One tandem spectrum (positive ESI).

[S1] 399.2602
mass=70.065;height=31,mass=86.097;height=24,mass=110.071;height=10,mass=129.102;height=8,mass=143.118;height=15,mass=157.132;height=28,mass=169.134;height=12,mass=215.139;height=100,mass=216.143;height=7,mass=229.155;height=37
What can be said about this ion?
Ion C19H35N4O5+, likely [M+H]+ of C19H34N4O5; structure open. Class: Polypeptides. Elutes at 3.1 min.
Peaks:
- 215.139 C10H19N2O3+ loss of C9H16N2O2
- 169.134 C9H17N2O+
- 157.132 C8H17N2O+
- 143.118 C7H15N2O+
- 129.102 C6H13N2O+
- 110.071 C5H8N3+
- 86.097 C5H12N+
- 70.065 C4H8N+
Possible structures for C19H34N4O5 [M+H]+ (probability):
- CCC(C)C(NC(=O)C1CCCN1C(=O)C(NC(=O)C(C)N)C(C)C)C(=O)O (8%)
- CCC(C)C(NC(=O)C(C)N)C(=O)N1CCCC1C(=O)NC(C(=O)O)C(C)C (in silico) (6%)
- CC(C)CC(NC(=O)C(C)N)C(=O)N1CCCC1C(=O)NC(C(=O)O)C(C)C (in silico) (4%)
- not listed (82%)

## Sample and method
Source: Acinonyx jubatus
Acquired on: maXis
Material: feces
Method: C18 positive ESI maXis
Treatment: original diet (Special Beef)
Health: unhealthy
Title: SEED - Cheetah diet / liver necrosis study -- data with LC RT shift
Tags: cheetah, liver, diet, food, fecal, retention time shift
